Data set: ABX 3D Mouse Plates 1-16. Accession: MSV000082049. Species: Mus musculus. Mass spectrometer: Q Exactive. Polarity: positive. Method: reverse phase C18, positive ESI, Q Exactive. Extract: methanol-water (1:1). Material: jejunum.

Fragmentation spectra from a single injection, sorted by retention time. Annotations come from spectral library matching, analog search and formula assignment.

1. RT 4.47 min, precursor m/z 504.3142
1) mz:70.0655, I:657, ann:C4H8N+
2) mz:72.0812, I:999, ann:C4H10N+
3) mz:81.0701, I:157, ann:C6H9+
4) mz:84.0810, I:238, ann:C5H10N+
5) mz:86.0967, I:775, ann:C5H12N+
6) mz:87.1000, I:131
7) mz:110.0716, I:653
8) mz:120.0809, I:190, ann:C8H10N+
9) mz:121.1009, I:125, ann:C9H13+
10) mz:126.0224, I:590, ann:C2H8NO3S+
11) mz:131.0850, I:149, ann:C10H11+
12) mz:147.1173, I:134, ann:C11H15+
13) mz:159.1172, I:473, ann:C12H15+
14) mz:173.1322, I:122, ann:C13H17+
15) mz:213.1629, I:138
16) mz:226.0141, I:147
17) mz:285.0540, I:142
18) mz:379.3026, I:264, ann:C24H43OS+
19) mz:486.2551, I:287
Annotation: Composition C29H46NO4S+; not identified further. Another ion of the same compound would help confirm this. Confidence 0.95.

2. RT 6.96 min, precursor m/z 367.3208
1) mz:50.0040, I:39
2) mz:55.0548, I:113, ann:C4H7+
3) mz:57.0339, I:43, ann:C3H5O+
4) mz:57.0703, I:234, ann:C4H9+
5) mz:67.0547, I:243, ann:C5H7+
6) mz:69.0702, I:403, ann:C5H9+
7) mz:71.0860, I:61, ann:C5H11+
8) mz:79.0545, I:101, ann:C6H7+
9) mz:81.0702, I:311, ann:C6H9+
10) mz:83.0856, I:357, ann:C6H11+
11) mz:84.0449, I:39
12) mz:85.1013, I:45, ann:C6H13+
13) mz:91.9262, I:57
14) mz:93.0702, I:46, ann:C7H9+
15) mz:95.0859, I:433, ann:C7H11+
16) mz:97.1013, I:294, ann:C7H13+
17) mz:107.0855, I:93, ann:C8H11+
18) mz:109.1010, I:193, ann:C8H13+
19) mz:121.1014, I:100, ann:C9H13+
20) mz:135.1165, I:75, ann:C10H15+
21) mz:149.1324, I:52, ann:C11H17+
22) mz:367.3205, I:999, ann:precursor
Annotation: Composition C23H43O3+; not identified further. Likely class: Glycerolipids. Confidence 1.00.

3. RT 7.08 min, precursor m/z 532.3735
1) mz:86.0968, I:220, ann:C5H12N+
2) mz:104.1071, I:999, ann:C5H14NO+
3) mz:146.9818, I:40, ann:C2H5NaO4P+
4) mz:170.8193, I:34
5) mz:302.9224, I:34
6) mz:395.1611, I:37
7) mz:447.7462, I:33
8) mz:473.3013, I:606, ann:C23H47NaO6P+
9) mz:474.3026, I:69
10) mz:532.3723, I:256, ann:precursor
Annotation: Lipid LPC O-18:0 (C26H56NO6P, [M+Na]+), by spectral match.

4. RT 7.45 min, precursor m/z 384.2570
1) mz:67.0545, I:78, ann:C5H7+
2) mz:69.0700, I:52, ann:C5H9+
3) mz:71.0860, I:42, ann:C5H11+
4) mz:75.0696, I:46
5) mz:76.0218, I:180, ann:C2H6NS+
6) mz:81.0701, I:283, ann:C6H9+
7) mz:83.0857, I:70, ann:C6H11+
8) mz:95.0856, I:103, ann:C7H11+
9) mz:97.1010, I:60, ann:C7H13+
10) mz:103.9778, I:51
11) mz:107.0852, I:48, ann:C8H11+
12) mz:109.1013, I:94, ann:C8H13+
13) mz:119.0857, I:44, ann:C9H11+
14) mz:122.0272, I:999, ann:C3H8NO2S+
15) mz:123.1171, I:100, ann:C9H15+
16) mz:125.0961, I:56, ann:C8H13O+
17) mz:135.1165, I:88, ann:C10H15+
18) mz:147.1171, I:60, ann:C11H15+
19) mz:149.1325, I:62, ann:C11H17+
20) mz:161.1322, I:94, ann:C12H17+
21) mz:175.1484, I:72, ann:C13H19+
22) mz:184.0738, I:56
23) mz:215.1798, I:52, ann:C16H23+
24) mz:245.2271, I:101, ann:C18H29+
25) mz:263.2368, I:97, ann:C18H31O+
26) mz:306.0798, I:47
27) mz:384.2546, I:71, ann:precursor
Annotation: C21H38NO3S+; most likely C21H37NO3S as [M+H]+. No structure assigned. Confidence 0.78.

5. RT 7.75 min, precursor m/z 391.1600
1) mz:67.0546, I:579, ann:C5H7+
2) mz:69.0703, I:108, ann:C5H9+
3) mz:79.0545, I:580, ann:C6H7+
4) mz:81.0702, I:530, ann:C6H9+
5) mz:91.0544, I:881, ann:C7H7+
6) mz:93.0699, I:931, ann:C7H9+
7) mz:95.0856, I:577, ann:C7H11+
8) mz:105.0701, I:810, ann:C8H9+
9) mz:107.0858, I:392, ann:C8H11+
10) mz:109.1013, I:237, ann:C8H13+
11) mz:117.0700, I:520, ann:C9H9+
12) mz:119.0856, I:593, ann:C9H11+
13) mz:121.0651, I:95, ann:C8H9O+
14) mz:121.1012, I:198, ann:C9H13+
15) mz:129.0701, I:414, ann:C10H9+
16) mz:131.0856, I:679, ann:C10H11+
17) mz:133.1012, I:352, ann:C10H13+
18) mz:135.1172, I:101, ann:C10H15+
19) mz:141.0697, I:98, ann:C11H9+
20) mz:143.0860, I:472, ann:C11H11+
21) mz:145.1014, I:463, ann:C11H13+
22) mz:147.0800, I:77, ann:C10H11O+
23) mz:147.1171, I:119, ann:C11H15+
24) mz:155.0859, I:201, ann:C12H11+
25) mz:157.1013, I:302, ann:C12H13+
26) mz:159.1173, I:358, ann:C12H15+
27) mz:169.1014, I:239, ann:C13H13+
28) mz:171.1169, I:206, ann:C13H15+
29) mz:173.1333, I:87, ann:C13H17+
30) mz:183.1167, I:191, ann:C14H15+
31) mz:185.1321, I:79, ann:C14H17+
32) mz:199.1483, I:88, ann:C15H19+
33) mz:213.1639, I:73
34) mz:217.0206, I:73
35) mz:242.0369, I:113
36) mz:391.1619, I:999, ann:precursor
Annotation: Formula C17H26O10 ([M+H]+), rings plus double bonds: 5. No structure assigned.

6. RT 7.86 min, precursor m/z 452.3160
1) mz:62.9823, I:20
2) mz:67.0547, I:31
3) mz:79.0545, I:35
4) mz:81.0701, I:33
5) mz:89.0598, I:28
6) mz:91.0545, I:30
7) mz:93.0702, I:69, ann:C7H9+
8) mz:95.0856, I:30
9) mz:105.0700, I:59, ann:C8H9+
10) mz:119.0856, I:66, ann:C9H11+
11) mz:120.0809, I:999, ann:C8H10N+
12) mz:121.0839, I:22
13) mz:121.1013, I:28
14) mz:131.0500, I:22
15) mz:133.0866, I:24
16) mz:133.1015, I:103, ann:C10H13+
17) mz:135.0810, I:20
18) mz:147.1172, I:22
19) mz:166.0865, I:760, ann:C9H12NO2+
20) mz:167.0896, I:28
21) mz:171.1174, I:35
22) mz:175.1488, I:21
23) mz:177.1636, I:24
24) mz:185.1324, I:26
25) mz:189.1647, I:29
26) mz:203.1796, I:163, ann:C15H23+
27) mz:245.2272, I:32
28) mz:259.2429, I:22
29) mz:269.2263, I:109, ann:C20H29+
30) mz:287.2378, I:221, ann:C20H31O+
31) mz:288.2402, I:22
32) mz:421.2106, I:26
33) mz:452.3158, I:71, ann:precursor
Annotation: C29H42NO3+; most likely C29H41NO3 as [M+H]+. No structure assigned. Confidence 0.97.

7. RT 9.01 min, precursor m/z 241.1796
1) mz:55.0548, I:294, ann:C4H7+
2) mz:57.0704, I:247, ann:C4H9+
3) mz:59.0496, I:59, ann:C3H7O+
4) mz:71.0858, I:261, ann:C5H11+
5) mz:83.0493, I:265, ann:C5H7O+
6) mz:101.0598, I:999, ann:C5H9O2+
7) mz:102.0630, I:22
8) mz:111.0441, I:458, ann:C6H7O2+
9) mz:113.9638, I:27
10) mz:129.0547, I:365, ann:C6H9O3+
11) mz:147.0653, I:116
12) mz:154.9789, I:29
13) mz:156.9946, I:58
14) mz:175.0054, I:44
15) mz:198.0213, I:43
16) mz:208.8837, I:139
17) mz:213.8898, I:23
18) mz:217.9986, I:26
19) mz:218.8684, I:28
20) mz:218.9951, I:44
21) mz:224.8790, I:20
22) mz:226.8950, I:27
23) mz:231.9000, I:106
24) mz:236.8788, I:91
Annotation: Composition C14H25O3+; not identified further. Confidence 0.99.
